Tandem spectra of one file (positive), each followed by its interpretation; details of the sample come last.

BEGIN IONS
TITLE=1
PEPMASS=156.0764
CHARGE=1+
81.0454 10 C4H5N2+
82.0528 17
83.0610 35 C4H7N2+
93.0452 35 C5H5N2+
95.0608 15 C5H7N2+
96.0671 5
109.0749 5
110.0708 100 C5H8N3+ histidine immonium
111.0566 9
125.0707 5
END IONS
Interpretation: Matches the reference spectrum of histidine. Formula C6H9N3O2, ion [M+H]+, structure NC(Cc1cnc[nH]1)C(=O)O. RT 20 s.

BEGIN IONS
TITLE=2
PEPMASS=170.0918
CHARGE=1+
81.0455 7
83.0602 9 C4H7N2+
95.0605 71 C5H7N2+
96.0194 7
96.0681 100
97.0750 19 C5H9N2+
100.0746 6
109.0752 26 C6H9N2+
123.0547 24
124.0866 17
125.0702 14 C6H9N2O+
126.0285 4
141.0389 7
152.0088 10
170.0928 8 precursor
END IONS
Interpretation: [M+H]+ of C7H11N3O2. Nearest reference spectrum 3-methylhistidine, Cn1cncc1CC(N)C(=O)O; the fit is partial, so an isomer is as likely. Could also be 1-Methyl-L-histidine (Cn1cnc(CC(N)C(=O)O)c1). RT 20 s.

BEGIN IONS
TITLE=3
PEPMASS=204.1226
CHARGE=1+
84.0806 9 C5H10N+
85.0288 100 C4H5O2+
98.0601 4 C5H8NO+
100.0755 17 C5H10NO+
126.0904 4 C7H12NO+
144.1013 12 C7H14NO2+
158.1275 6
204.1237 4 precursor
END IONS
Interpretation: Composition C9H18NO4+; not identified further. Confidence 1.00. RT 21 s.

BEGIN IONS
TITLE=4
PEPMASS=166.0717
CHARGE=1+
91.0544 4
94.0412 9
95.0499 11
96.0554 4
105.0442 4
107.0244 8 C5H3N2O+
110.0340 11 C4H4N3O+
120.0804 4
121.0508 6 C5H5N4+
123.0468 5
124.0504 70 C5H6N3O+
128.0450 4
135.0304 6 C5H3N4O+
142.0606 6
149.0451 100 C6H5N4O+
150.0479 6
153.0402 5
166.0718 50 precursor
END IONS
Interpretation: Ion C6H8N5O+, likely [M+H]+ of C6H7N5O; structure open. Likely class: Imidazopyrimidines. Confidence 0.98. RT 23 s.
Ranked candidates for C6H7N5O [M+H]+: 34% 7-MeG, Cn1cnc2nc(N)nc(O)c21; 5% 1-Methylguanine, Cn1c(N)nc2nc[nH]c2c1=O; 61% other

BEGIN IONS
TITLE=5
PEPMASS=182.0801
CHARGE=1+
91.0544 100 C7H7+
95.0489 50 C6H7O+
105.0443 14
107.0496 20 C7H7O+
119.0491 52 C8H7O+
121.0764 8
122.0593 8
123.0441 47 C7H7O2+
124.0491 7
126.0290 8
136.0755 81 C8H10NO+
147.0443 9 C9H7O2+
148.0389 62
152.0070 7
155.0570 14
165.0396 7
166.0504 9
167.0435 14
END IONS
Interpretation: [M+H]+ of C9H11NO3. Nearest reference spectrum Tyrosine, c1cc(O)ccc1CC(N)C(=O)O; the fit is partial, so an isomer is as likely. Alternative with the same formula: 3-Hydroxyphenylalanine (NC(Cc1cccc(O)c1)C(=O)O). RT 24 s.

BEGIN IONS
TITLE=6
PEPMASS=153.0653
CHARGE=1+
78.0341 10 C5H4N+
80.0508 8
82.0660 4
84.0449 3 C4H6NO+
92.0490 14 C6H6N+
95.0135 4
95.0376 4
96.0443 10
108.0443 52 C6H6NO+
109.0495 5
110.0382 6
110.0600 42 C6H8NO+
122.0238 10 C6H4NO2+
126.0545 29
135.0562 3
136.0396 27 C7H6NO2+
151.0602 6
153.0653 100
END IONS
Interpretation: C7H8N2O2, [M+H]+: N1-Methyl-2-pyridone-5-carboxamide or an isomer (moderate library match). Cn1cc(C(=N)O)ccc1=O. RT 25 s.

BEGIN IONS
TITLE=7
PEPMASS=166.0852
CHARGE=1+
77.0395 4
79.0552 4
91.0544 7 C7H7+ benzyl/tropylium
93.0704 6 C7H9+
103.0541 70 C8H7+
104.0572 6
105.0442 10
110.0346 23
120.0802 100 C8H10N+ phenylalanine immonium
121.0833 7
124.0499 10
149.0451 4
END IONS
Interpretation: Phenylalanine, NC(Cc1ccccc1)C(=O)O; C9H11NO2, [M+H]+. No standard was run. Likely class: Carboxylic acids and derivatives. Confidence 0.97. RT 27 s.
Ranked candidates for C9H11NO2 [M+H]+: 97% Phenylalanine, NC(Cc1ccccc1)C(=O)O; 3% other

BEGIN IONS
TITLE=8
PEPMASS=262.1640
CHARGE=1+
85.0286 100 C4H5O2+
86.0323 5
99.0439 26 C5H7O2+
144.1019 19 C7H14NO2+
145.0484 11 C6H9O4+
185.0800 5 C9H13O4+
218.1297 5
260.1476 7
262.1633 29 precursor
END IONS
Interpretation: CAR 5:0;O, C12H23NO5, [M+H]+; acylcarnitine by its class-specific fragments. Only the carbons, unsaturation and extra oxygens of the chain are known. RT 27 s.

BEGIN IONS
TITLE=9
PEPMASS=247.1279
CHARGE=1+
68.0512 4
72.0818 14
84.0450 50 C4H6NO+
86.0605 28 C4H8NO+
86.0966 24 C5H12N+
102.0535 8
118.0859 8 C5H12NO2+
125.0690 5
130.0496 14 C5H8NO3+
132.0649 100 C5H10NO3+
133.0668 5
136.0619 18 C7H8N2O+•
137.1059 5 C8H13N2+
156.1004 14 C8H14NO2+
181.0965 21 C9H13N2O2+
184.0958 45 C9H14NO3+
214.0509 7
245.0948 8
END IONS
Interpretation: Ion C10H19N2O5+, likely [M+H]+ of C10H18N2O5; structure open. Likely class: Carboxylic acids and derivatives. Confidence 0.97. RT 28 s.
Ranked candidates for C10H18N2O5 [M+H]+: 23% gamma-glutamylvaline, CC(C)C(NC(=O)CCC(N)C(=O)O)C(=O)O; 4% 2-amino-5-[[(1S)-1-carboxybutyl]amino]-5-oxopentanoic acid, CCCC(NC(=O)CCC(N)C(=O)O)C(=O)O; 73% other

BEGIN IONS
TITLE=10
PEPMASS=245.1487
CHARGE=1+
68.0506 4
72.0817 16
84.0448 49 C4H6NO+
84.9595 6
86.0603 26 C4H8NO+
86.0966 34 C5H12N+
118.0836 6
125.0705 10 C6H9N2O+
130.0513 10 C8H6N2+•
132.0653 100 C5H10NO3+
138.0924 7
153.1017 4 C8H13N2O+
155.0549 6
156.1006 10 C8H14NO2+
181.0960 31 C9H13N2O2+
183.0493 10
184.0972 24 C9H14NO3+
230.0992 4
END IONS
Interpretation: Ion C11H21N2O4+, likely [M+H]+ of C11H20N2O4; structure open. Likely class: Carboxylic acids and derivatives. Confidence 0.97. RT 29 s.
Ranked candidates for C11H20N2O4 [M+H]+: 15% isoleucyl-hydroxyproline, CCC(C)C(N)C(=O)N1CC(O)CC1C(=O)O; 11% CC(C)CC(N)C(=O)N1CC(O)CC1C(=O)O; 74% other

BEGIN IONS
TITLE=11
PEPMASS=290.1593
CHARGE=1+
83.0482 4 C5H7O+
85.0289 100 C4H5O2+
99.0456 5
101.0591 35 C5H9O2+
102.0633 5
109.0273 7 C6H5O2+
111.0441 41 C6H7O2+
112.0469 4
126.0539 4 C6H8NO2+
127.0375 10
129.0552 30
144.1021 25 C7H14NO2+
213.0750 24 C10H13O5+
231.0848 9 C10H15O6+
247.0491 5
259.0313 5
288.1838 4
290.1597 38 precursor
END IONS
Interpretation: [M+H]+ of CAR 6:1;O2, C13H23NO6 (rule-based lipid annotation). RT 31 s.

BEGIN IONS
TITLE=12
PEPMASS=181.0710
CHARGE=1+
83.0620 13
108.0566 21
109.0758 9
110.0347 13
110.0702 40 C5H8N3+
113.0342 20 C4H5N2O2+
121.0198 9
122.0592 20
123.0434 35
135.0276 15
135.0671 19
137.0797 18
138.0657 100 C6H8N3O+
139.0302 14
163.0600 40 C7H7N4O+
166.0869 9
179.1158 10
181.0700 83 precursor
END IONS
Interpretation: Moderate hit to Theobromine, Cn1cnc2c1c(=O)[nH]c(=O)n2C; C7H8N4O2 as [M+H]+. The formula is firmer than the structure. RT 33 s.

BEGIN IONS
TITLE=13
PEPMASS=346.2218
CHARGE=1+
85.0287 58 C4H5O2+
121.1001 30 C9H13+
122.1056 8
132.0432 24 C8H6NO+
139.1114 30 C9H15O+
167.1075 14
169.0449 8
181.0712 14
185.0092 9
221.9525 7
239.9608 19
251.1239 10
257.9745 31
269.1392 21
275.9839 64
277.9806 10
293.9945 28
346.2218 100 precursor
END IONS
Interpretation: Level 3: CAR 10:1;O2 | C17H31NO6 | [M+H]+. RT 39 s.

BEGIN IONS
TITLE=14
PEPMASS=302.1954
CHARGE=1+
85.0286 76 C4H5O2+
95.0857 14 C7H11+
113.0583 14
125.0588 20 C7H9O2+
126.0557 12
129.0548 44 C6H9O3+
141.0211 11
144.1014 12 C7H14NO2+
197.0798 34
201.0058 12
203.0238 18
221.0309 22
221.9521 19
239.9629 21
257.9750 40
275.9842 100
293.9938 31
302.1968 21 precursor
END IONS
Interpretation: CAR 8:1;O, C15H27NO5, [M+H]+; acylcarnitine by its class-specific fragments. RT 41 s.

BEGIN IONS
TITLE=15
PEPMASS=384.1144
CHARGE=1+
136.0606 10
162.0771 14 C7H8N5+
188.0565 13 C8H6N5O+
192.0499 15
197.0684 5
206.0665 6 C8H8N5O2+
207.1122 7
234.0611 18
252.0716 100 C9H10N5O4+
253.0743 16
275.9856 11
293.9956 6
318.0051 5
END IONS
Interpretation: Formula C14H17N5O8, ion [M+H]+. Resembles S-N6-succinyladenosine (O=C(O)CC(Nc1ncnc2c1ncn2C1OC(CO)C(O)C1O)C(=O)O) but not peak for peak; possibly an isomer. RT 42 s.

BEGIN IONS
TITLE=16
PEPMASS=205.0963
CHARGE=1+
91.0541 8 C7H7+
115.0537 19 C9H7+
117.0579 16 C8H7N+•
118.0646 100 C8H8N+
119.0674 7
130.0644 21 C9H8N+ indolylmethyl (quinolinium)
132.0805 33 C9H10N+
142.0648 22 C10H8N+
143.0724 48 C10H9N+•
144.0798 41 C10H10N+
146.0595 95 C9H8NO+
147.0627 7
155.0603 4
159.0909 17 C10H11N2+ tryptophan immonium
170.0595 18 C11H8NO+
188.0697 15 C11H10NO2+
END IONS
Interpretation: Neutral formula C11H12N2O2 ([M+H]+); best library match Tryptophan, SMILES NC(Cc1c[nH]c2ccccc12)C(=O)O. Compound class: Organoheterocyclic compounds > Indoles and derivatives. RT 51 s.

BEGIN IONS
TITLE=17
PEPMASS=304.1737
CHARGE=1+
85.0290 100 C4H5O2+
86.0330 9
86.0963 14 C5H12N+
95.0838 21
98.9884 9
125.0592 46 C7H9O2+
132.1014 10 C6H14NO2+
143.0702 25 C7H11O3+
144.1017 16 C7H14NO2+
201.0062 10
219.0135 10
227.0907 12 C11H15O5+
233.0561 12
261.0554 9
273.0465 17
275.9887 11
302.1945 26
304.1777 34 precursor
END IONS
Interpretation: [M+H]+ of CAR 7:1;O2, C14H25NO6 (rule-based lipid annotation). RT 57 s.

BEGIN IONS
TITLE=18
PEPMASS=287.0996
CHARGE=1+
105.0337 43 C7H5O+
123.0518 18 C4H8N2NaO+
130.0503 6 C5H8NO3+
151.0474 28 C5H8N2NaO2+
152.0309 20 C5H7NNaO3+
160.0278 6
162.0173 5
169.0574 18 C5H10N2NaO3+
174.0245 13
192.0329 23
210.0427 34
211.0461 5
228.0535 27
236.0216 6
242.0780 16 C12H13NNaO3+
254.0336 11
270.0724 21 C13H13NNaO4+
287.0998 100 precursor
END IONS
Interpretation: Phenylacetylglutamine, NC(=O)CCC(NC(=O)Cc1ccccc1)C(=O)O; C13H16N2O4, [M+Na]+. No standard was run. Likely class: Carboxylic acids and derivatives. Confidence 0.92. RT 94 s.
Ranked candidates for C13H16N2O4 [M+Na]+: 92% Phenylacetylglutamine, NC(=O)CCC(NC(=O)Cc1ccccc1)C(=O)O; 8% other

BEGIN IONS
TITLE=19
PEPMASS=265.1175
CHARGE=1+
84.0446 36 C4H6NO+
91.0543 38 C7H7+ benzyl/tropylium
129.0656 5 C5H9N2O2+
130.0494 100 C5H8NO3+
136.0752 12 C8H10NO+
147.0755 7 C5H11N2O3+
END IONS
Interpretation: Putatively Phenylacetylglutamine (C13H16N2O4, [M+H]+): N=C(O)CCC(N=C(O)Cc1ccccc1)C(=O)O. RT 94 s.

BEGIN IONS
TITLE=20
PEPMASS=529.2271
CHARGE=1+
91.0539 4 C7H7+
129.0647 12 C5H9N2O2+
130.0493 100 C5H8NO3+
131.0529 7
136.0753 13 C8H10NO+
147.0759 19 C5H11N2O3+
247.1068 8 C13H15N2O3+
248.0903 13 C13H14NO4+
265.1168 80 C13H17N2O4+
266.1199 13
277.0858 4 C18H13O3+
287.0994 26 C12H17NO7+•
288.1021 4
END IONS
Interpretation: Composition C26H33N4O8+; not identified further. Likely class: Carboxylic acids and derivatives. Confidence 1.00. RT 115 s.

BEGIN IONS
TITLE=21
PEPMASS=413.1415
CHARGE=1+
136.0605 100
137.0641 8
162.0408 64 C6H4N5O+
163.0416 7
257.0664 4
281.0992 38 C10H13N6O4+
282.1028 5
330.9768 5
END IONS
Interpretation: [M+H]+, C15H20N6O8, CC(O)C(NC(=O)Nc1ncnc2c1ncn2C1OC(CO)C(O)C1O)C(=O)O, N6-Threonylcarbamoyladenosine [level 2]. Belongs to Purine nucleosides. RT 129 s.

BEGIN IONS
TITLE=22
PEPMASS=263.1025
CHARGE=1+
84.9606 44
85.0283 21 C4H5O2+
98.9871 42
116.0694 20 C5H10NO2+
116.9968 19
120.0804 60 C8H10N+
130.0647 70 C9H8N+
132.0434 54 C8H6NO+
135.0076 18
144.9920 65
157.0747 74 C10H9N2+
158.0592 100 C10H8NO+
159.0632 13
163.0027 67
175.0861 87 C10H11N2O+
181.0129 37
200.9923 10
221.0894 10
END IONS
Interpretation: Ion C13H15N2O4+, likely [M+H]+ of C13H14N2O4; structure open. Confidence 0.98. RT 139 s.
Ranked candidates for C13H14N2O4 [M+H]+: 30% 2-acetamido-3-(2-oxo-1,3-dihydroindol-3-yl)propanoic acid, CC(=O)NC(CC1C(=O)Nc2ccccc21)C(=O)O; 15% CC(=O)N1C(C(=O)O)CC2(O)c3ccccc3NC12; 55% other

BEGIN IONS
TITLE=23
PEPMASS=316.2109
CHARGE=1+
83.0854 17 C6H11+
85.0289 100 C4H5O2+
93.0702 14 C7H9+
95.0852 20 C7H11+
102.0914 55 C5H12NO+
105.0338 22 C7H5O+
119.0847 18 C9H11+
123.1164 14 C9H15+
137.0959 28 C9H13O+
139.0736 35
144.1013 26 C7H14NO2+
149.0592 60 C9H9O2+
157.0852 58 C8H13O3+
175.0953 27 C8H15O4+
239.1278 14 C13H19O4+
241.1044 13
259.1165 12
316.2118 56 precursor
END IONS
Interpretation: Fragments are those of a acylcarnitine. Mass fits CAR 9:1;O, C16H29NO5, as [M+H]+. RT 146 s.

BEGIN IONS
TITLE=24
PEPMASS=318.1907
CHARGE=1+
83.0864 22
85.0288 100 C4H5O2+
93.0704 12 C7H9+
95.0868 6
111.0811 19
121.0641 11 C8H9O+
129.0896 10
137.0946 8
139.0750 60 C8H11O2+
144.1007 26 C7H14NO2+
157.0859 79 C8H13O3+
158.0901 5
175.0955 31 C8H15O4+
213.1104 7 C11H17O4+
241.1065 15 C12H17O5+
259.1163 14 C12H19O6+
316.2116 11
318.1912 62 precursor
END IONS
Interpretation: CAR 8:1;O2, C15H27NO6, [M+H]+; acylcarnitine by its class-specific fragments. RT 150 s.

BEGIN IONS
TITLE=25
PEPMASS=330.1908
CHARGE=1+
81.0708 13
85.0292 59
95.0862 16
105.0334 28 C7H5O+
105.0697 17 C8H9+
123.0793 78 C8H11O+
144.1021 14 C7H14NO2+
149.0584 100 C9H9O2+
151.0747 72 C9H11O2+
154.0849 54 C8H12NO2+
185.0466 14
203.0557 23
211.0257 23
229.0375 40
234.1034 13
246.0607 16
247.0468 43
330.1919 59 precursor
END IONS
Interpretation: Level 3: CAR 9:2;O2 | C16H27NO6 | [M+H]+. RT 160 s.

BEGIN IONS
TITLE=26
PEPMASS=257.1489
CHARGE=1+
83.0612 5
83.0858 5 C6H11+
84.0448 47 C4H6NO+
93.0573 6
101.0708 4 C4H9N2O+
111.0807 6 C7H11O+
128.1070 5 C7H14NO+
129.0664 6 C5H9N2O2+
130.0495 100 C5H8NO3+
147.0764 15 C5H11N2O3+
213.0427 4
231.0530 4
234.9500 5
END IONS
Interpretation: Ion C12H21N2O4+, likely [M+H]+ of C12H20N2O4; structure open. Likely class: Carboxylic acids and derivatives. Confidence 0.96. RT 178 s.
Ranked candidates for C12H20N2O4 [M+H]+: 15% N(2)-[(2E)-3-methylhex-2-enoyl]-glutamine, CCCC(C)=CC(=O)NC(CCC(N)=O)C(=O)O; 14% 5-amino-2-(hept-2-enoylamino)-5-oxopentanoic acid, CCCCC=CC(=O)NC(CCC(N)=O)C(=O)O (in silico); 71% other

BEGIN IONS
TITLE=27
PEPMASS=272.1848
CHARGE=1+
83.0860 10 C6H11+
85.0286 100 C4H5O2+
86.0321 5
141.0239 5
144.1010 12 C7H14NO2+
157.0155 9
175.0281 13
185.0480 6
189.0419 6
193.0371 17
193.0850 6
195.0326 16
213.0435 48
213.1115 25 C11H17O4+
231.0537 75
232.0553 9
249.0633 31
272.1854 32 precursor
END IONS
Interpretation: Lipid: CAR 7:1 (C14H25NO4, [M+H]+). RT 179 s.

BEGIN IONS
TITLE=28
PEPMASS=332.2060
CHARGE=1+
85.0292 100
97.1014 13 C7H13+
105.0329 20 C7H5O+
107.0857 12 C8H11+
109.1009 15 C8H13+
125.0959 36 C8H13O+
144.1015 23 C7H14NO2+
149.0600 47 C9H9O2+
151.1111 8 C10H15O+
171.1010 32 C9H15O3+
175.0870 19
189.1116 39 C9H17O4+
217.0740 11
227.1262 12 C12H19O4+
255.1209 8 C13H19O5+
273.1328 15 C13H21O6+
330.2274 25
332.2070 47 precursor
END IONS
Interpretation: [M+H]+ of CAR 9:1;O2, C16H29NO6 (rule-based lipid annotation). RT 184 s.

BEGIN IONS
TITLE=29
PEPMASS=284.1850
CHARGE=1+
85.0289 100 C4H5O2+
86.0325 6
93.0704 4 C7H9+
95.0857 16 C7H11+
123.0782 5
144.1015 13 C7H14NO2+
197.0789 4
225.1122 8 C12H17O4+
284.1865 14 precursor
END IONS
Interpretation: acylcarnitine; CAR 8:2; C15H25NO4; [M+H]+. RT 192 s.

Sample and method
Source: Homo sapiens
Acquired on: impact
Clinical group: type 1 diabetes
Method: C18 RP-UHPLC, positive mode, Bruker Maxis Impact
Material: Urine
Data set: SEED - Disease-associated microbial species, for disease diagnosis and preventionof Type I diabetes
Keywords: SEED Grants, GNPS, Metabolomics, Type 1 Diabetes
